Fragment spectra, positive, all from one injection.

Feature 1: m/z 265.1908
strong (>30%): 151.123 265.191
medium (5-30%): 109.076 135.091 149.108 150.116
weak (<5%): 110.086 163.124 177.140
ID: The ion is C15H25N2O2+. Likely class: Carboxylic acids and derivatives. (p = 1.00). Retention 705 s.

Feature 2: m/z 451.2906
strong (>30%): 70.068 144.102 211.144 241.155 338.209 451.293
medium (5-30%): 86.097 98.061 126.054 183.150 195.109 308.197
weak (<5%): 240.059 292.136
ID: Likely formula C23H38N4O5 ([M+H]+, ion C23H39N4O5+). (p = 1.00). Retention 704 s.

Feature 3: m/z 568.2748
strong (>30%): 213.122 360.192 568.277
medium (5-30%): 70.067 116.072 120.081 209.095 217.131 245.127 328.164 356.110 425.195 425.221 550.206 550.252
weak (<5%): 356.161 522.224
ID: Likely formula C29H37N5O7 ([M+H]+, ion C29H38N5O7+). (p = 0.94). Retention 727 s.
Chance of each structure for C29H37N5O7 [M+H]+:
- O=C1CCC(C(=O)N2CCCC2C(=O)NC(Cc2ccccc2)C(=O)N2CCCC2C(=O)N2CCCC2C(=O)O)N1 (in silico) 0.17
- not listed 0.83

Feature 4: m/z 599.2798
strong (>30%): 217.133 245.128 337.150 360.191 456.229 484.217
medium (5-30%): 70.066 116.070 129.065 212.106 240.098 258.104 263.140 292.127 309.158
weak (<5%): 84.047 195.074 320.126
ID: Likely formula C29H38N6O8 ([M+H]+, ion C29H39N6O8+). Likely class: Polypeptides. (p = 0.99). Retention 704 s.
Chance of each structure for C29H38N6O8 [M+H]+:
- NC(=O)CCC(NC(=O)C1CCC(=O)N1)C(=O)N1CCCC1C(=O)NC(Cc1ccccc1)C(=O)N1CCCC1C(=O)O (in silico) 0.18
- not listed 0.82

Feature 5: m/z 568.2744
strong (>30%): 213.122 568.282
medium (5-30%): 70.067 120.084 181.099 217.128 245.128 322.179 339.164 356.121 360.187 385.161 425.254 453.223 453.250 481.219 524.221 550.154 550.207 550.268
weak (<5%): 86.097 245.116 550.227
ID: Likely formula C29H37N5O7 ([M+H]+, ion C29H38N5O7+). (p = 0.91). Retention 711 s.
Chance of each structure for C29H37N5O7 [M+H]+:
- O=C1CCC(C(=O)N2CCCC2C(=O)NC(Cc2ccccc2)C(=O)N2CCCC2C(=O)N2CCCC2C(=O)O)N1 (in silico) 0.17
- not listed 0.83

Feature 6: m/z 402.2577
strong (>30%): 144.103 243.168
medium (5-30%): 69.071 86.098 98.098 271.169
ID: Likely formula C19H35N3O6 ([M+H]+, ion C19H36N3O6+). Likely class: Carboxylic acids and derivatives. (p = 0.97). Retention 714 s.

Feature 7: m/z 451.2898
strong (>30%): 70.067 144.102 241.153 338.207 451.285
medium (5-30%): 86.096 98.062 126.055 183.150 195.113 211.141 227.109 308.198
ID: Likely formula C23H38N4O5 ([M+H]+, ion C23H39N4O5+). (p = 0.99). Retention 707 s.

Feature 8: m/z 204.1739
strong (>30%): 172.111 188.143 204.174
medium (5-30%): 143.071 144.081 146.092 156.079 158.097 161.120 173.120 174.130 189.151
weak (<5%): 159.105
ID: The ion is C14H22N+. (p = 1.00). Retention 720 s.

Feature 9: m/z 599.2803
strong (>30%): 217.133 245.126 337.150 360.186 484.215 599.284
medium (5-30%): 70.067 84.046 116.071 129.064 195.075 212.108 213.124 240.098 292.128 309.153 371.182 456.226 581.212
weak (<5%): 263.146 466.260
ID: Likely formula C29H38N6O8 ([M+H]+, ion C29H39N6O8+). Likely class: Polypeptides. (p = 0.99). Retention 702 s.
Chance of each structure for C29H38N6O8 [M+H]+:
- NC(=O)CCC(NC(=O)C1CCC(=O)N1)C(=O)N1CCCC1C(=O)NC(Cc1ccccc1)C(=O)N1CCCC1C(=O)O (in silico) 0.18
- not listed 0.82

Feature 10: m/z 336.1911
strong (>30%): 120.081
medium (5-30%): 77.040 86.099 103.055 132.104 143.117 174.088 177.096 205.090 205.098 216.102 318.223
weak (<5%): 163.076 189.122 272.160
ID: Likely formula C17H25N3O4 ([M+H]+, ion C17H26N3O4+). Likely class: Polypeptides. (p = 0.96). Retention 737 s.
Chance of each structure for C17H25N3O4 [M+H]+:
- Phe-Gly-Leu, CC(C)CC(NC(=O)CNC(=O)C(N)Cc1ccccc1)C(=O)O 0.46
- Phe-Gly-Ile, CCC(C)C(NC(=O)CNC(=O)C(N)Cc1ccccc1)C(=O)O 0.05
- not listed 0.49

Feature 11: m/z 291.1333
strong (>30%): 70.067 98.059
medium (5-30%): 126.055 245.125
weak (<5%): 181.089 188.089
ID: Likely formula C15H18N2O4 ([M+H]+, ion C15H19N2O4+). Likely class: Carboxylic acids and derivatives. (p = 0.97). Retention 697 s.
Chance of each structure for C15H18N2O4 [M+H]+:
- O=CN1CCCC1C(=O)NC(Cc1ccccc1)C(=O)O (in silico) 0.15
- O=C(CN1CCCC1=O)NC(Cc1ccccc1)C(=O)O 0.08
- not listed 0.77

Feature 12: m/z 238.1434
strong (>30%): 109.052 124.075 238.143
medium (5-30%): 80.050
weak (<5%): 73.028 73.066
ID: Best ion formula, uncertain: C13H20NO3+. (p = 0.79). Retention 704 s.

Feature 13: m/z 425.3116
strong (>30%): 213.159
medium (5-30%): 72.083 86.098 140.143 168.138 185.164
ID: The ion is C22H41N4O4+. (p = 0.99). Retention 732 s.

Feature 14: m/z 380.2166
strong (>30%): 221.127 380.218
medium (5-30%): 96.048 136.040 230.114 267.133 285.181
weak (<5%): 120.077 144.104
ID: The ion is C19H30N3O5+. (p = 0.96). Retention 698 s.

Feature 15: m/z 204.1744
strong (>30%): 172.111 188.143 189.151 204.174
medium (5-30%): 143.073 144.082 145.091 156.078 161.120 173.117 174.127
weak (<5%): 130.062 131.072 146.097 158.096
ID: The ion is C14H22N+. (p = 1.00). Retention 717 s.

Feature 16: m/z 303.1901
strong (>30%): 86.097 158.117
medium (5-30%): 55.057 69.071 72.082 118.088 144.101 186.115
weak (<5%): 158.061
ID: Likely formula C14H26N2O5 ([M+H]+, ion C14H27N2O5+). (p = 0.98). Retention 710 s.

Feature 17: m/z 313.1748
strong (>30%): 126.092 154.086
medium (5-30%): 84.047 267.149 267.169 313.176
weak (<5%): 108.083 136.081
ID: Likely formula C15H24N2O5 ([M+H]+, ion C15H25N2O5+). Likely class: Carboxylic acids and derivatives. (p = 0.95). Retention 739 s.

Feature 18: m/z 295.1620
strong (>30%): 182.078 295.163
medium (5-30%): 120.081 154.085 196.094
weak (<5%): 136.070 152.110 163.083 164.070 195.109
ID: Likely formula C13H24N2O4 ([M+Na]+, ion C13H24N2NaO4+). Likely class: Carboxylic acids and derivatives. (p = 0.93). Retention 716 s.

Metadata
Source given for the study: vinegar
Mass spectrometer: Agilent 5977B,  TripleTOF5600
Sample metadata: material: commercial vinegar
Data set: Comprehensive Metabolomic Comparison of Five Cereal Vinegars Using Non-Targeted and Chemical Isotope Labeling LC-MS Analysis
Keywords: GC-MS, LC-MS
Repository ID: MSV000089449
